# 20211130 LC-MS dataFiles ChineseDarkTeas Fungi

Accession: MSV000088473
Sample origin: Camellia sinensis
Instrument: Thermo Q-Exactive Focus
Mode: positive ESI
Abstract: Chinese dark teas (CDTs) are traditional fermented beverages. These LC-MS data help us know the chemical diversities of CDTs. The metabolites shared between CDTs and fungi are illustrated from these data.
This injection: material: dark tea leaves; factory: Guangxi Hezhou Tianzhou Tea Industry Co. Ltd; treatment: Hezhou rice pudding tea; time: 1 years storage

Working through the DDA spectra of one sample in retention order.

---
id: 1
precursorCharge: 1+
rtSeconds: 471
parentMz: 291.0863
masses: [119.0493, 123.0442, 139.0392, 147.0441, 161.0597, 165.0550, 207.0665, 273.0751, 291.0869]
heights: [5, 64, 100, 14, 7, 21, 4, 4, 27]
ann: ["C8H7O+ loss of C7H8O5", "C7H7O2+ loss of C8H8O4", "C7H7O3+ loss of C8H8O3", "C9H7O2+ loss of C6H8O4", "C10H9O2+ loss of C5H6O4", "C9H9O3+ loss of C6H6O3", "C11H11O4+ loss of C4H4O2", null, "precursor"]
Annotation: Putatively epicatechin (C15H14O6, [M+H]+): Oc1cc(O)c2c(c1)OC(c1ccc(O)c(O)c1)C(O)C2 Could also be 3`,4,4`,5,7-Pentahydroxyflavan (Oc1cc(O)c2c(c1)OC(c1ccc(O)c(O)c1)CC2O). Class: Phenylpropanoids and polyketides > Flavonoids.

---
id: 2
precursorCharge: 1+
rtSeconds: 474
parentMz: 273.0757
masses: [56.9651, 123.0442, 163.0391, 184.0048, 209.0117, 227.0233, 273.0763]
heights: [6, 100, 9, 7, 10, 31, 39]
ann: [null, "C7H7O2+ loss of C8H6O3", "C9H7O3+ loss of C6H6O2", null, null, null, "precursor"]
Annotation: The ion is C15H13O5+.

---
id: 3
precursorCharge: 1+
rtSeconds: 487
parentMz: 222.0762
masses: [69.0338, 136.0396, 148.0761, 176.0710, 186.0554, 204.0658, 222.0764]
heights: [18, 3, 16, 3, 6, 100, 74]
ann: ["C4H5O+ loss of C7H7NO3", null, "C9H10NO+ loss of C2H2O3", null, "C11H8NO2+ loss of 2 H2O", "C11H10NO3+ loss of H2O", "precursor"]
Annotation: C11H12NO4+; most likely C11H11NO4 as [M+H]+. No structure assigned.
Structure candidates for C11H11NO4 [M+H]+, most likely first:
2-hydroxy-5-(2-methylprop-2-enoylamino)benzoic acid, C=C(C)C(=O)Nc1ccc(O)c(C(=O)O)c1 0.16
O=C1CCCNc2cc(C(=O)O)ccc2O1 0.05
5-[[(E)-but-2-enoyl]amino]-2-hydroxybenzoic acid, CC=CC(=O)Nc1ccc(O)c(C(=O)O)c1 0.04
something else 0.75

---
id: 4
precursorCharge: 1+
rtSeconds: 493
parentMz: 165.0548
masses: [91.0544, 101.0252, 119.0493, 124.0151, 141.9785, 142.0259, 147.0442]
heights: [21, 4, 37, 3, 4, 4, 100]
ann: ["C7H7+ loss of C2H2O3", null, "C8H7O+ loss of CH2O2", null, null, null, "C9H7O2+ loss of H2O"]
Annotation: The ion is C9H9O3+. Likely class: Cinnamic acids and derivatives.

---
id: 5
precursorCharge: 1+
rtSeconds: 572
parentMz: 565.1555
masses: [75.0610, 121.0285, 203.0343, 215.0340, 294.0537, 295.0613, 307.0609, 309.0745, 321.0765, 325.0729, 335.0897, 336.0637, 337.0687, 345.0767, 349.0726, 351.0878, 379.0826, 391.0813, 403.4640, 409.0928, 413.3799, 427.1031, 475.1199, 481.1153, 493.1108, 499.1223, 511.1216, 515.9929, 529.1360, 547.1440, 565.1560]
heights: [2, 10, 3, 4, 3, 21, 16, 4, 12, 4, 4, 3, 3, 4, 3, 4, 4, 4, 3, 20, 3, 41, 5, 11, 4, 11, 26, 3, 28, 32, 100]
ann: [null, "C7H5O2+", "C11H7O4+", "C12H7O4+", null, "C17H11O5+", "C18H11O5+", null, "C19H13O5+", null, null, null, null, null, null, "C20H15O6+", null, null, null, null, null, "C22H19O9+ loss of C4H10O5", null, "C25H21O10+ loss of CH8O4", null, null, null, null, "C26H25O12+ loss of 2 H2O", null, "precursor"]
Annotation: Isoschaftoside, O=c1cc(-c2ccc(O)cc2)oc2c(C3OC(CO)C(O)C(O)C3O)c(O)c(C3OCC(O)C(O)C3O)c(O)c12 or a close isomer (C26H28O14, [M+H]+). Likely class: Flavonoids.
Structure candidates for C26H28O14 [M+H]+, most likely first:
Schaftoside, O=c1cc(-c2ccc(O)cc2)oc2c(C3OCC(O)C(O)C3O)c(O)c(C3OC(CO)C(O)C(O)C3O)c(O)c12 0.30
Isoschaftoside, O=c1cc(-c2ccc(O)cc2)oc2c(C3OC(CO)C(O)C(O)C3O)c(O)c(C3OCC(O)C(O)C3O)c(O)c12 0.30
O=c1cc(-c2ccc(O)cc2)oc2c(C3OC(CO)C(O)C(O)C3O)c(O)c(C3OC(CO)C(O)C3O)c(O)c12 0.04
Apigenin 6-C-glucoside 8-C-arabinoside, O=c1cc(-c2ccc(O)cc2)oc2c(C3OC(CO)C(O)C3O)c(O)c(C3OC(CO)C(O)C(O)C3O)c(O)c12 0.03
something else 0.33

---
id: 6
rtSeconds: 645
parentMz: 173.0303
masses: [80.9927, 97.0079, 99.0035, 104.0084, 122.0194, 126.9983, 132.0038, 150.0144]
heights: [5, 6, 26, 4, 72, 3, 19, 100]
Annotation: Unknown.

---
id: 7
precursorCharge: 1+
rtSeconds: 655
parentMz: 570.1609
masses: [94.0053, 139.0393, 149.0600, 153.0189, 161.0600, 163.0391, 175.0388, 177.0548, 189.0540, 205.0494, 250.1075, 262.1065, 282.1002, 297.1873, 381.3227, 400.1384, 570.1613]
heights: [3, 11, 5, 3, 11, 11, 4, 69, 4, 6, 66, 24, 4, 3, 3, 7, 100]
ann: [null, "C7H7O3+", "C9H9O2+", "C7H5O4+", "C10H9O2+", "C9H7O3+", "C10H7O3+", "C10H9O3+", "C11H9O3+", "C11H9O4+", "C13H16NO4+", null, null, null, null, null, "precursor"]
Annotation: Purines V-VIII gallate, CCN1C(=O)CCC1c1c(O)cc(O)c2c1OC(c1cc(O)c(O)c(O)c1)C(OC(=O)c1cc(O)c(O)c(O)c1)C2 or a close isomer (C28H27NO12, [M+H]+). Likely class: Flavonoids.
Structure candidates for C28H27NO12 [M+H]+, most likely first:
Purines V-VIII gallate, CCN1C(=O)CCC1c1c(O)cc(O)c2c1OC(c1cc(O)c(O)c(O)c1)C(OC(=O)c1cc(O)c(O)c(O)c1)C2 0.19
something else 0.81

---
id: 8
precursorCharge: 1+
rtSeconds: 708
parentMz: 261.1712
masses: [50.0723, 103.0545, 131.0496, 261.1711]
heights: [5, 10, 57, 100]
ann: [null, "C8H7+ loss of C6H14N4O", "C9H7O+ loss of C5H14N4", "precursor"]
Annotation: C14H21N4O+; most likely C14H20N4O as [M+H]+. No structure assigned.
Structure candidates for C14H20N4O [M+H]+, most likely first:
N-[4-(diaminomethylideneamino)butyl]-3-phenylprop-2-enamide, N=C(N)NCCCCNC(=O)C=Cc1ccccc1 (in silico) 0.13
CNC(=O)c1cccc(CCNC2=NCC(C)N2)c1 0.03
something else 0.84

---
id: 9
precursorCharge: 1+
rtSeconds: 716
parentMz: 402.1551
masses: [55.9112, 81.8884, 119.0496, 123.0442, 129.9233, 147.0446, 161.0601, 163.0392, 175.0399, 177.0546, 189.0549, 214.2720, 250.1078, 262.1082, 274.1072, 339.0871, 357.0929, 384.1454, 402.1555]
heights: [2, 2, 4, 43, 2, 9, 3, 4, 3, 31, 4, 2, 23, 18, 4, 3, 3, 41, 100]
ann: [null, null, null, "C7H7O2+", null, null, "C10H9O2+", "C9H7O3+", "C10H7O3+", "C10H9O3+", "C11H9O3+", null, "C13H16NO4+ loss of C8H8O3", "C14H16NO4+ loss of C7H8O3", "C15H16NO4+ loss of C6H8O3", null, null, "C21H22NO6+ loss of H2O", "precursor"]
Annotation: [M+H]+ of C21H23NO7. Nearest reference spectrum Puerins I-IV, CCN1C(=O)CCC1c1c(O)cc(O)c2c1OC(c1ccc(O)c(O)c1)C(O)C2; the fit is partial, so an isomer is as likely. Belongs to Phenylpropanoids and polyketides > Flavonoids.

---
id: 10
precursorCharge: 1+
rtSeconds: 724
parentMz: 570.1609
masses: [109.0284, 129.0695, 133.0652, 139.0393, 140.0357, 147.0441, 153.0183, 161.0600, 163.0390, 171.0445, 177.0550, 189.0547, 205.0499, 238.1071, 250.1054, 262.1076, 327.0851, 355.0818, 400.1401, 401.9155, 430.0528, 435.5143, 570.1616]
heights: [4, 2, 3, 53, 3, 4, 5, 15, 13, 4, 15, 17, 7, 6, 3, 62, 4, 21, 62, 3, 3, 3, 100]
ann: [null, null, null, "C7H7O3+", null, null, "C7H5O4+", "C10H9O2+", "C9H7O3+", null, "C10H9O3+", "C11H9O3+", "C11H9O4+", "C12H16NO4+", null, "C14H16NO4+", null, "C19H15O7+", "C21H22NO7+ loss of C7H6O5", null, null, null, "precursor"]
Annotation: Level 3: C28H27NO12 | [M+H]+ | Purines V-VIII gallate or isomer | Oc1cc(C2Oc3c(c(O)cc(O)c3C3CCC(=O)N3CC)CC2OC(=O)c2cc(O)c(O)c(O)c2)cc(O)c1O

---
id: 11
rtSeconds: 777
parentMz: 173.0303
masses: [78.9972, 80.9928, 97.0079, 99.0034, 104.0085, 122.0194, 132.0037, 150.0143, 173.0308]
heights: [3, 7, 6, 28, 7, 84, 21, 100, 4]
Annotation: Unassigned.

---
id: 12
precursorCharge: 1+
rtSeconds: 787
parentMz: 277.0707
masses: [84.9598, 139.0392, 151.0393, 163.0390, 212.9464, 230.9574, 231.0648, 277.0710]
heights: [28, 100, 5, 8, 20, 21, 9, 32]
ann: [null, "C7H7O3+ loss of C7H6O3", "C8H7O3+ loss of C6H6O3", "C9H7O3+ loss of C5H6O3", null, null, "C13H11O4+ loss of CH2O2", "precursor"]
Annotation: The ion is C14H13O6+. Likely class: Benzopyrans.
